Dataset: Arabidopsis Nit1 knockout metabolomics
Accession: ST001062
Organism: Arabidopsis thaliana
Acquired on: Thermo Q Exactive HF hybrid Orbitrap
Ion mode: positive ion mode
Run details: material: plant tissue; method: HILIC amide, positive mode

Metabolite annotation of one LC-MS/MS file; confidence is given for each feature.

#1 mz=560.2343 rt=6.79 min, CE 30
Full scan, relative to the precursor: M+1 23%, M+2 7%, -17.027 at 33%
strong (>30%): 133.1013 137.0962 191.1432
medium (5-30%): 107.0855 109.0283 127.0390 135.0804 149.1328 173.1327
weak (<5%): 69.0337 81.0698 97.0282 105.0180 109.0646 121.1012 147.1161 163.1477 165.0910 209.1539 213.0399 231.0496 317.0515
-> C25H38NO13+; most likely C25H34O13 as [M+NH4]+. No structure assigned.
Peak assignments: 69.0337: C4H5O+; 107.0855: C8H11+; 109.0283: C6H5O2+; 127.0390: C6H7O3+; 133.1013: C10H13+; 135.0804: C9H11O+; 137.0962: C9H13O+; 149.1328: C11H17+; 165.0910: C10H13O2+; 173.1327: C13H17+; 191.1432: C13H19O+; 213.0399: C9H9O6+
Possible structures for C25H34O13 [M+NH4]+ (probability): 0.11 CC1=CC(=O)CC(C)(C)C1C=CC(C)OC1OC(COC(=O)CC(=O)O)C(O)C(OC(=O)CC(=O)O)C1O (in silico); 0.89 none of these

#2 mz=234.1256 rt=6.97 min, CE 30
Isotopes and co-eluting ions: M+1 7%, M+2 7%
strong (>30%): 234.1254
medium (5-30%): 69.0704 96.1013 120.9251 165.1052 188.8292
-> No annotation.

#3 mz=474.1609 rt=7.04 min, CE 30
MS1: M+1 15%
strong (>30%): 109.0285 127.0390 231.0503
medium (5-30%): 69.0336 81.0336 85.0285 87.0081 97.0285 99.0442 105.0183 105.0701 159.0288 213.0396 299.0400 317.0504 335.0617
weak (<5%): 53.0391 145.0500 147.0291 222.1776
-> Composition C20H28NO12+; not identified further.
Peak assignments: 69.0336: C4H5O+; 81.0336: C5H5O+; 85.0285: C4H5O2+; 87.0081: C3H3O3+; 97.0285: C5H5O2+; 99.0442: C5H7O2+; 105.0183: C3H5O4+; 105.0701: C8H9+; 109.0285: C6H5O2+; 127.0390: C6H7O3+; 159.0288: C6H7O5+; 213.0396: C9H9O6+; 231.0503: C9H11O7+; 299.0400: C12H11O9+ (loss of C8H17NO3); 317.0504: C12H13O10+ (loss of C8H15NO2); 335.0617: C12H15O11+ (loss of C8H13NO)

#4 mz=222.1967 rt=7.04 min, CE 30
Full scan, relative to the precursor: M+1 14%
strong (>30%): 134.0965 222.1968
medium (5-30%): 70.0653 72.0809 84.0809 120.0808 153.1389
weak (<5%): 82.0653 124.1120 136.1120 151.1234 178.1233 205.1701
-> C13H24N3+; most likely C13H23N3 as [M+H]+. No structure assigned.
Peak assignments: 70.0653: C4H8N+ (loss of C9H16N2); 72.0809: C4H10N+ (loss of C9H14N2); 84.0809: C5H10N+ (loss of C8H14N2); 120.0808: C8H10N+ (loss of C5H14N2); 134.0965: C9H12N+ (loss of C4H12N2); 136.1120: C9H14N+ (loss of C4H10N2); 153.1389: C9H17N2+ (loss of C4H7N); 205.1701: C13H21N2+ (loss of NH3); 222.1968: C13H24N3+ (precursor)

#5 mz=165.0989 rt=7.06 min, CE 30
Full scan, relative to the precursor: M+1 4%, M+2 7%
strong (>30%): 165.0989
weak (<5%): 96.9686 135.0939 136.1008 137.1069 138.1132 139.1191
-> Not annotated.

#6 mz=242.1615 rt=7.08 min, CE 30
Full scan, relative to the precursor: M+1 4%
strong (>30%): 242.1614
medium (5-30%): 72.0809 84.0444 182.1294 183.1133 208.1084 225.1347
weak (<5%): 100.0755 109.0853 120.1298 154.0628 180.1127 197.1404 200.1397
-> C10H20N5O2+; most likely C10H19N5O2 as [M+H]+. No structure assigned. Likely class: Carboxylic acids and derivatives.
Peak assignments: 72.0809: C4H10N+ (loss of C6H10N4O2); 84.0444: C4H6NO+ (loss of C6H14N4O); 100.0755: C5H10NO+ (loss of C5H10N4O); 180.1127: C9H14N3O+ (loss of CH6N2O); 182.1294: C9H16N3O+ (loss of CH4N2O); 183.1133: C9H15N2O2+ (loss of CH5N3); 197.1404: C9H17N4O+ (loss of CH3NO); 200.1397: C9H18N3O2+ (loss of CH2N2); 225.1347: C10H17N4O2+ (loss of NH3); 242.1614: C10H20N5O2+ (precursor)

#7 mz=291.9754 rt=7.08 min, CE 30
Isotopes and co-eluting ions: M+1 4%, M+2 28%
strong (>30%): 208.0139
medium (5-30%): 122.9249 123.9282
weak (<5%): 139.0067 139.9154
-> No annotation.

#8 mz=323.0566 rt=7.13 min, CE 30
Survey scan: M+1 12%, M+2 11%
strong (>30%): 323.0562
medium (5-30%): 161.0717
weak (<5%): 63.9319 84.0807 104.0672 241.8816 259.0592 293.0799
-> No confident match or formula.

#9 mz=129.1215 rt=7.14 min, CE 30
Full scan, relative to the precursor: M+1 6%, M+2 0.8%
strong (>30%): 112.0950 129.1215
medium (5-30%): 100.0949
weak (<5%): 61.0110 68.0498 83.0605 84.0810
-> Unassigned.

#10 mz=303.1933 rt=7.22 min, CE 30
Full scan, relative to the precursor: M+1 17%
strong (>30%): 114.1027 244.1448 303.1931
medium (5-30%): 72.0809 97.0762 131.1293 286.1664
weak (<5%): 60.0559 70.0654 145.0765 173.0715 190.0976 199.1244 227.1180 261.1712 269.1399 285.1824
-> C15H23N6O+; most likely C15H22N6O as [M+H]+. No structure assigned.
Peak assignments: 72.0809: C4H10N+; 97.0762: C5H9N2+; 114.1027: C5H12N3+ (loss of C10H11N3O); 131.1293: C5H15N4+ (loss of C10H8N2O); 244.1448: C14H18N3O+ (loss of CH5N3); 285.1824: C15H21N6+ (loss of H2O); 286.1664: C15H20N5O+ (loss of NH3); 303.1931: C15H23N6O+ (precursor)

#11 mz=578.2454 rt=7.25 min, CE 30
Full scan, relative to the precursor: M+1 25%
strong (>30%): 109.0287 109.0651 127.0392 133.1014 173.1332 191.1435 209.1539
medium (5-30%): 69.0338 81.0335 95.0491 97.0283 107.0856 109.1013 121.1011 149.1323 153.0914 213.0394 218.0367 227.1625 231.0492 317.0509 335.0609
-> C25H40NO14+; most likely C25H36O14 as [M+NH4]+. No structure assigned.
Peak assignments: 69.0338: C4H5O+; 81.0335: C5H5O+; 95.0491: C6H7O+; 97.0283: C5H5O2+; 107.0856: C8H11+; 109.0287: C6H5O2+; 109.0651: C7H9O+; 109.1013: C8H13+; 121.1011: C9H13+; 127.0392: C6H7O3+; 133.1014: C10H13+; 149.1323: C11H17+; 153.0914: C9H13O2+; 173.1332: C13H17+; 191.1435: C13H19O+; 209.1539: C13H21O2+; 213.0394: C9H9O6+; 231.0492: C9H11O7+; 317.0509: C12H13O10+; 335.0609: C12H15O11+
Possible structures for C25H36O14 [M+NH4]+ (probability): 0.11 CC(CCC1C(CO)=CC(=O)CC1(C)C)OC1OC(COC(=O)CC(=O)O)C(O)C(OC(=O)CC(=O)O)C1O (in silico); 0.89 none of these

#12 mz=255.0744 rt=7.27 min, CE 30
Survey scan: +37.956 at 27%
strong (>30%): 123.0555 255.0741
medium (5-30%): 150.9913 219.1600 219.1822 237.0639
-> C9H16KN2O4+; most likely C9H16N2O4 as [M+K]+. No structure assigned. Likely class: Carboxylic acids and derivatives. This ion alone may not settle the call.
Peak assignments: 123.0555: C6H7N2O+ (loss of C3H9KO3); 150.9913: C4H4KN2O2+ (loss of C5H12O2); 237.0639: C9H14KN2O3+ (loss of H2O); 255.0741: C9H16KN2O4+ (precursor)

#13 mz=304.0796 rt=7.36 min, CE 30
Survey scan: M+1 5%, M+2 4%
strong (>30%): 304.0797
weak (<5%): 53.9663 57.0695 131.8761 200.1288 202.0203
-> No confident match or formula.

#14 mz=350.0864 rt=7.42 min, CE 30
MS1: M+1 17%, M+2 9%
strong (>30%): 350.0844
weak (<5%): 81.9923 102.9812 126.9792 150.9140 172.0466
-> Unassigned.

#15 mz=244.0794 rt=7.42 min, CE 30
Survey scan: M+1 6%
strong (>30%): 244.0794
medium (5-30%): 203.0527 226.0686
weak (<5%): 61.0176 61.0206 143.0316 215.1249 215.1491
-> C8H15NNaO6+; most likely C8H15NO6 as [M+Na]+. No structure assigned. Likely class: Organooxygen compounds.
Peak assignments: 143.0316: C4H8NaO4+ (loss of C4H7NO2); 203.0527: C6H12NaO6+ (loss of C2H3N); 226.0686: C8H13NNaO5+ (loss of H2O); 244.0794: C8H15NNaO6+ (precursor)
Possible structures for C8H15NO6 [M+Na]+ (probability): 0.15 N#CCC(O)C(O)C(O)C(O)C(O)CO (in silico); 0.13 N-Acetyl-D-Mannosamine, CC(=O)NC(C=O)C(O)C(O)C(O)CO; 0.06 N-acetylglucosamine, CC(=O)NC1C(O)OC(CO)C(O)C1O; 0.66 none of these

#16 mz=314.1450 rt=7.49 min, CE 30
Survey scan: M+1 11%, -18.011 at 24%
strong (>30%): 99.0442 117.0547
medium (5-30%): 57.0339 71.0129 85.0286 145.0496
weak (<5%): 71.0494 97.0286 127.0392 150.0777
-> C11H24NO9+; most likely C11H20O9 as [M+NH4]+. No structure assigned.
Peak assignments: 57.0339: C3H5O+; 71.0129: C3H3O2+; 85.0286: C4H5O2+; 99.0442: C5H7O2+; 117.0547: C5H9O3+ (loss of C6H15NO6); 127.0392: C6H7O3+ (loss of C5H17NO6); 145.0496: C6H9O4+ (loss of C5H15NO5)

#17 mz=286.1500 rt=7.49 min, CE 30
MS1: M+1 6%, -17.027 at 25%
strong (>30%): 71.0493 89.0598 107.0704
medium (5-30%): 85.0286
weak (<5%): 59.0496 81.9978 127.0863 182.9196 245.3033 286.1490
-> Composition C10H24NO8+; not identified further.
Peak assignments: 71.0493: C4H7O+; 85.0286: C4H5O2+; 89.0598: C4H9O2+ (loss of C6H15NO6); 107.0704: C4H11O3+ (loss of C6H13NO5); 286.1490: C10H24NO8+ (precursor)

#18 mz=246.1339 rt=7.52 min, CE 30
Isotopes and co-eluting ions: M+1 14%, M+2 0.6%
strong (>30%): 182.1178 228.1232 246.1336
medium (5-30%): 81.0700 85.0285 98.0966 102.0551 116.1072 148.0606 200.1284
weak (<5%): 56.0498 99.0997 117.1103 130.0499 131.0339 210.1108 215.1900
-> C11H20NO5+; most likely C11H19NO5 as [M+H]+. No structure assigned.
Peak assignments: 81.0700: C6H9+ (loss of C5H11NO5); 85.0285: C4H5O2+ (loss of C7H15NO3); 98.0966: C6H12N+ (loss of C5H8O5); 102.0551: C4H8NO2+ (loss of C7H12O3); 116.1072: C6H14NO+ (loss of C5H6O4); 131.0339: C5H7O4+ (loss of C6H13NO); 148.0606: C5H10NO4+ (loss of C6H10O); 182.1178: C10H16NO2+ (loss of CH2O2 + H2O); 200.1284: C10H18NO3+ (loss of CH2O2); 228.1232: C11H18NO4+ (loss of H2O); 246.1336: C11H20NO5+ (precursor)

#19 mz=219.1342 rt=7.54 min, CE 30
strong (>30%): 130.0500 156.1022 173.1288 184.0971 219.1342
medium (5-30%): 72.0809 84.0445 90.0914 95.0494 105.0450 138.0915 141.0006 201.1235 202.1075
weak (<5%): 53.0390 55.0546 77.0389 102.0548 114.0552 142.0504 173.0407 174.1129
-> C9H19N2O4+; most likely C9H18N2O4 as [M+H]+. No structure assigned. Likely class: Carboxylic acids and derivatives.
Peak assignments: 72.0809: C4H10N+ (loss of C5H9NO4); 84.0445: C4H6NO+ (loss of C5H13NO3); 90.0914: C4H12NO+ (loss of C5H7NO3); 95.0494: C6H7O+ (loss of C3H12N2O3); 105.0450: C6H5N2+ (loss of C3H14O4); 130.0500: C5H8NO3+ (loss of C4H11NO); 138.0915: C8H12NO+ (loss of CH7NO3); 156.1022: C8H14NO2+ (loss of CH5NO2); 173.1288: C8H17N2O2+ (loss of CH2O2); 184.0971: C9H14NO3+ (loss of H2O + NH3); 201.1235: C9H17N2O3+ (loss of H2O); 202.1075: C9H16NO4+ (loss of NH3); 219.1342: C9H19N2O4+ (precursor)
Possible structures for C9H18N2O4 [M+H]+ (probability): 0.30 5-amino-2-(2-hydroxybutylamino)-5-oxopentanoic acid, CCC(O)CNC(CCC(N)=O)C(=O)O; 0.70 none of these

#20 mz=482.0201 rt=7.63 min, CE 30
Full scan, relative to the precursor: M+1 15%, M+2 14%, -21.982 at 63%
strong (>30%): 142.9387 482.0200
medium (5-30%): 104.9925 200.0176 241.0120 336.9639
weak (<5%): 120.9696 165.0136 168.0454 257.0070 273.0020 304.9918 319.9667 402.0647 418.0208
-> No confident match or formula.
